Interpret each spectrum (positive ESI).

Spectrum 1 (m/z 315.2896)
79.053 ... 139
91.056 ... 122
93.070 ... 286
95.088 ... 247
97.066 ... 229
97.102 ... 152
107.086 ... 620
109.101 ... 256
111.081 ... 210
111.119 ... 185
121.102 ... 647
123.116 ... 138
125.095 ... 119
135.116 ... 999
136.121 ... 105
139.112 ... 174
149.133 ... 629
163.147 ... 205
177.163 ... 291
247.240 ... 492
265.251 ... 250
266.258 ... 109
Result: Likely formula C19H38O3 ([M+H]+, ion C19H39O3+). Class: Fatty Acyls. Eluted at 11.0 min.

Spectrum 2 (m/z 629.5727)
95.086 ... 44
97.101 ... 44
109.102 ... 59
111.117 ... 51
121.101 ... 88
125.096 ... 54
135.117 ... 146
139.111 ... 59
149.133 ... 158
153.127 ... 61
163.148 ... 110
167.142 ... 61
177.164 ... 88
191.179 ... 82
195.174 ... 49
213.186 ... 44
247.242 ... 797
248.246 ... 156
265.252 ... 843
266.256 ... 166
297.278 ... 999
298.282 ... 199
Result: The ion is C38H77O6+. Class: Fatty Acyls. Eluted at 11.0 min.

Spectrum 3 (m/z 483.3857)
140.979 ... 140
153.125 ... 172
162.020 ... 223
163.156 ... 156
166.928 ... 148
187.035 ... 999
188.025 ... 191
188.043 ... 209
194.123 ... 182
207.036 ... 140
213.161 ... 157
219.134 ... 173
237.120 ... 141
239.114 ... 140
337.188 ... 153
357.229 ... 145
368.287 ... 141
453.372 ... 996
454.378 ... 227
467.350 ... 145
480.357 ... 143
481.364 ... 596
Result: Unassigned. Eluted at 11.0 min.

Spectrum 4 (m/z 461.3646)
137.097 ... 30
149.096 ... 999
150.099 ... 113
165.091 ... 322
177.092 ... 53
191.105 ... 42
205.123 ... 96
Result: The ion is C29H49O4+. Class: Prenol lipids. Eluted at 11.3 min.

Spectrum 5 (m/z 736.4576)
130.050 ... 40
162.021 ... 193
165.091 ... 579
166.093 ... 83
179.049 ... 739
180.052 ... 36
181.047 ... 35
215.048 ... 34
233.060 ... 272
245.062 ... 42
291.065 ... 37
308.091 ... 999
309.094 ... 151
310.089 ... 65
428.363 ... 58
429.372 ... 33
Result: Fragment formulas: 310.089 C18H16NO2S+, 165.091 C10H13O2+. Likely formula C39H65N3O8S ([M+H]+, ion C39H66N3O8S+). Eluted at 11.3 min.

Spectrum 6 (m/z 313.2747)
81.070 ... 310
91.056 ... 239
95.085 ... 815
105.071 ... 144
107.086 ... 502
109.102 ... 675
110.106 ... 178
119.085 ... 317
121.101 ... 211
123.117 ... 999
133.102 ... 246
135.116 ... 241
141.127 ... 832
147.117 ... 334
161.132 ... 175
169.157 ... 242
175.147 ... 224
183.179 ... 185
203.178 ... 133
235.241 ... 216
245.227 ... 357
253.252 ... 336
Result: Likely formula C19H36O3 ([M+H]+, ion C19H37O3+). Class: Fatty Acyls. Eluted at 11.4 min.
Structure candidates for C19H36O3 [M+H]+, most likely first: Methyl 10-oxooctadecanoate, CCCCCCCCC(=O)CCCCCCCCC(=O)OC: 0.10; something else: 0.90

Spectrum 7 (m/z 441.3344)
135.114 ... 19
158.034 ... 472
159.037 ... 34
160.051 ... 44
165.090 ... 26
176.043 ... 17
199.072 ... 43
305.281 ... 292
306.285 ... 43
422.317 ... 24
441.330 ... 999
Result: No annotation. Eluted at 11.6 min.

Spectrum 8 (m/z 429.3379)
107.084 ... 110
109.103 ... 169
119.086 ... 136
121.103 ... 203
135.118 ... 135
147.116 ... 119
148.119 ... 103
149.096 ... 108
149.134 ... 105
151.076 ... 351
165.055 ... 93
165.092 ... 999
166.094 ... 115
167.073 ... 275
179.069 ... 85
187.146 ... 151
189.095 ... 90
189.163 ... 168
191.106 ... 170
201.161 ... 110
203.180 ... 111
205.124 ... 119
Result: The ion is C28H45O3+. Eluted at 11.6 min.

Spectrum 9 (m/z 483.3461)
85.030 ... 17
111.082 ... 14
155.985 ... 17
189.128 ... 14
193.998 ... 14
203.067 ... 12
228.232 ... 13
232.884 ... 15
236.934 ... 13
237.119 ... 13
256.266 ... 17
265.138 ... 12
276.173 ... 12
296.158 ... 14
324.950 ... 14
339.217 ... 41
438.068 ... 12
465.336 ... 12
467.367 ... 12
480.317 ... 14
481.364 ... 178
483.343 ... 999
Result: Unassigned. Eluted at 12.0 min.

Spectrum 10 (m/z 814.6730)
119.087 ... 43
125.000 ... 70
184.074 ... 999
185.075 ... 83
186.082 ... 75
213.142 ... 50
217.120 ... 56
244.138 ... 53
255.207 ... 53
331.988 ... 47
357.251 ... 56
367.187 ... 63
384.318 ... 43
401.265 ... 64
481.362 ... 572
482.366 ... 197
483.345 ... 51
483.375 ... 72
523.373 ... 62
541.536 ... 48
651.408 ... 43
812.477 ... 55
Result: Fragment formulas: 401.265 C18H42O7P+, 367.187 C16H32O7P+, 184.074 C5H15NO4P+, 125.000 C2H6O4P+. Formula only (level 4): ion C47H93NO7P+; adduct uncertain. Eluted at 12.1 min.

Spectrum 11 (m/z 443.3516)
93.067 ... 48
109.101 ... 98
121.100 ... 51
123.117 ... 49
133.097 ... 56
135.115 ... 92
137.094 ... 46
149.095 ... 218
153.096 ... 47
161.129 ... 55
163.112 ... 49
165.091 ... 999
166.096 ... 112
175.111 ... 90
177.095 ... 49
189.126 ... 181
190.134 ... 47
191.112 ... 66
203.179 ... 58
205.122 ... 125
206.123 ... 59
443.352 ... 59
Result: The ion is C29H47O3+. Class: Prenol lipids. Eluted at 12.2 min.

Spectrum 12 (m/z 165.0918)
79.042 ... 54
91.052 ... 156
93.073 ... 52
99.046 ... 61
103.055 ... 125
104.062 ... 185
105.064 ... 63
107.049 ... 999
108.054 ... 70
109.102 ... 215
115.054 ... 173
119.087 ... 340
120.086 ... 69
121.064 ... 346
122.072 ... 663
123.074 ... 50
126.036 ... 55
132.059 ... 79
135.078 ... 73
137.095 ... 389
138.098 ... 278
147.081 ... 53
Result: Peaks explained: 147.081 C10H11O+, 121.064 C8H9O+, 119.087 C9H11+, 115.054 C9H7+, 107.049 C7H7O+, 103.055 C8H7+. Likely formula C10H12O2 ([M+H]+, ion C10H13O2+). Eluted at 13.0 min.

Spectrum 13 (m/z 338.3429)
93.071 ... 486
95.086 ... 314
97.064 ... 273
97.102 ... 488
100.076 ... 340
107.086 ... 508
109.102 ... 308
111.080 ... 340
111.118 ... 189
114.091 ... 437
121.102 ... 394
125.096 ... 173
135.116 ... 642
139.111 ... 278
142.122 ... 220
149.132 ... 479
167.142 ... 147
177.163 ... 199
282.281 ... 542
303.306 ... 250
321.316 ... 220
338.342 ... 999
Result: Peaks explained: 282.281 C18H36NO+, 135.116 C10H15+. The ion is C22H44NO+. Class: Fatty Acyls. Eluted at 13.7 min.

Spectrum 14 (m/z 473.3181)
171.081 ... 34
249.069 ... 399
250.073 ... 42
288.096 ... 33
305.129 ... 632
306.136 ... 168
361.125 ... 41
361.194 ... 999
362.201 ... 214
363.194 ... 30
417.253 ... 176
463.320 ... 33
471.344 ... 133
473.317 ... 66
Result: Likely formula C29H45O3P ([M+H]+, ion C29H46O3P+). Class: Benzene and substituted derivatives. Eluted at 13.8 min.
Structure candidates for C29H45O3P [M+H]+, most likely first: CC(C)(C)c1ccc(OP(C)(=O)Oc2ccc(C(C)(C)C)cc2C(C)(C)C)c(C(C)(C)C)c1: 0.25; bis(2,4-ditert-butylphenyl) methyl phosphite, COP(Oc1ccc(C(C)(C)C)cc1C(C)(C)C)Oc1ccc(C(C)(C)C)cc1C(C)(C)C: 0.14; Cc1cc(C(C)(C)C)c(OP(O)Oc2ccc(C(C)(C)C)cc2C(C)(C)C)c(C(C)(C)C)c1: 0.11; something else: 0.50

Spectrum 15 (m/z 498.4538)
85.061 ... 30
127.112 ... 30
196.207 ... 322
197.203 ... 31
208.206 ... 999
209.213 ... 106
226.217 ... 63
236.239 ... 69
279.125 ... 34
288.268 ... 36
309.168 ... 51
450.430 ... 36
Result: Peaks explained: 236.239 C16H30N+, 226.217 C14H28NO+, 208.206 C14H26N+, 196.207 C13H26N+. The ion is C30H60NO4+. Eluted at 14.0 min.

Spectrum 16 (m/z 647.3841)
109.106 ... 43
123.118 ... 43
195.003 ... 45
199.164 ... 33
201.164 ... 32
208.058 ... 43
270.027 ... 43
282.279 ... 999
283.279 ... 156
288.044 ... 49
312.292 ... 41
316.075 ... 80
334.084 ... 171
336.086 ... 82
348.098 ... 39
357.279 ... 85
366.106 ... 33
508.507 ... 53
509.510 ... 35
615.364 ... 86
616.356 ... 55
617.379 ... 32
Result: Unknown. Eluted at 14.1 min.

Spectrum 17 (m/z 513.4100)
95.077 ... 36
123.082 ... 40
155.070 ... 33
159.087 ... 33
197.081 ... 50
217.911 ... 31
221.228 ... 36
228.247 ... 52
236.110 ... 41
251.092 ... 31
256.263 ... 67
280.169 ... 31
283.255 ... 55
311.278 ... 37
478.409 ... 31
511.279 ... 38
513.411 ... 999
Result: No annotation. Eluted at 14.1 min.

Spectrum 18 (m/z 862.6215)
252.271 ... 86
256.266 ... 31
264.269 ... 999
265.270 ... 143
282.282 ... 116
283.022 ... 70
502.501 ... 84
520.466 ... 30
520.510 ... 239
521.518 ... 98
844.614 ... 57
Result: [M+H]+ of Hex2Cer 18:1;O2/16:0, C46H87NO13; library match, given at the level the spectrum supports. (dihexosylceramide). Eluted at 14.5 min.

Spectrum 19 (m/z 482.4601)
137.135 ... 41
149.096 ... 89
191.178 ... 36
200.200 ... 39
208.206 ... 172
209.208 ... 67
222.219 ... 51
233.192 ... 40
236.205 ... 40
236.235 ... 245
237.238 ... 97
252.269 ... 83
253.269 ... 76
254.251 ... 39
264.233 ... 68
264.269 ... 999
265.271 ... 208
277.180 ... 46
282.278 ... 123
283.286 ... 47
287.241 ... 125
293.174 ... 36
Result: Fragments: 264.269 C18H34N+, 208.206 C14H26N+, 149.096 C10H13O+. Level 3: Cer 18:1;O2/12:0 | C30H59NO3 | [M+H]+. Eluted at 14.8 min.

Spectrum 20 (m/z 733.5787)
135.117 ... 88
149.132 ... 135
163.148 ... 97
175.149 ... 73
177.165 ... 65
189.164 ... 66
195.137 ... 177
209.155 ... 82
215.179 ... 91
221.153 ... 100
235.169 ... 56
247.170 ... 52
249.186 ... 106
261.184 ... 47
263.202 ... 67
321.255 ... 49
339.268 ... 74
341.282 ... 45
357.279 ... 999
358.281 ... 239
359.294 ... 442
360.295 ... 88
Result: Peaks explained: 359.294 C24H39O2+, 357.279 C24H37O2+, 149.132 C11H17+. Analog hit: *OC1CCC2(C)C(C1)CC(O)C1C2CCC2(C)C(C(C)CCC(=O)O)CCC12 with * = one 22:6 acyl chain | [M+H]+ | delta +30.0470 | +C2H6. 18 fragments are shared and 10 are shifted. Ion C48H77O5+, neutral C48H76O5. The link is tentative. Eluted at 15.2 min.

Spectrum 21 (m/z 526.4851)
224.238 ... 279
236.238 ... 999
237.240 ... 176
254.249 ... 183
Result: The ion is C32H64NO4+. Eluted at 15.2 min.

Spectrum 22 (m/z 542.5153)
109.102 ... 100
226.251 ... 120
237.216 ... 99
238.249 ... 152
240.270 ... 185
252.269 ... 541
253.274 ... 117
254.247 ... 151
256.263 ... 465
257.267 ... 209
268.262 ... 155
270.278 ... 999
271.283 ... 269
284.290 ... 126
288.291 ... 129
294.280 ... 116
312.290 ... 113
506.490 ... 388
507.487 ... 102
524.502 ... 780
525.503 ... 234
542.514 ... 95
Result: Likely formula C33H67NO4 ([M+H]+, ion C33H68NO4+). Class: Sphingolipids. Eluted at 15.4 min.

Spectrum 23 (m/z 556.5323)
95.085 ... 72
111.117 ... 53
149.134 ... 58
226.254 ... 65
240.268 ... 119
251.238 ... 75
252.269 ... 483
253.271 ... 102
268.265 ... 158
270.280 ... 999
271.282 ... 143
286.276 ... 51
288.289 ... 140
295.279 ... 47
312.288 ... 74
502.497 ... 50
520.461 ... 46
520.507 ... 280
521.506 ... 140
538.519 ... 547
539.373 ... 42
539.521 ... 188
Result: Likely formula C34H69NO4 ([M+H]+, ion C34H70NO4+). Class: Sphingolipids. Eluted at 15.8 min.

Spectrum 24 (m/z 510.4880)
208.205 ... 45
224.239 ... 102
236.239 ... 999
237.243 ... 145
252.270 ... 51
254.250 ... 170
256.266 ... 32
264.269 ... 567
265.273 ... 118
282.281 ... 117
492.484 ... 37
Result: Fragment formulas: 264.269 C18H34N+, 236.239 C16H30N+. [M+H]+ of Cer 32:1;O2, C32H63NO3 (rule-based lipid annotation). Eluted at 15.9 min.

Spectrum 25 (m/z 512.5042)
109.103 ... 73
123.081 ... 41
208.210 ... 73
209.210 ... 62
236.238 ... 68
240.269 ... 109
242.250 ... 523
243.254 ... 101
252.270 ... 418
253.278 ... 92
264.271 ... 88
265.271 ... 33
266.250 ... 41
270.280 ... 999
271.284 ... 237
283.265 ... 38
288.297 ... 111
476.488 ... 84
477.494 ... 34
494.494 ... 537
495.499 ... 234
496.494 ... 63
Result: Likely formula C32H65NO3 ([M+H]+, ion C32H66NO3+). Class: Sphingolipids. Eluted at 16.0 min.

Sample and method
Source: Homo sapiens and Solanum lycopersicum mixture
Mass spectrometer: maXis
Sample metadata: serum percent: 0; extract: 70/30 methanol/water, SPE Oasis HLB; material: mixture of human serum (NIST SRM 1950), human fecal extracts and tomato seedling extract
Study: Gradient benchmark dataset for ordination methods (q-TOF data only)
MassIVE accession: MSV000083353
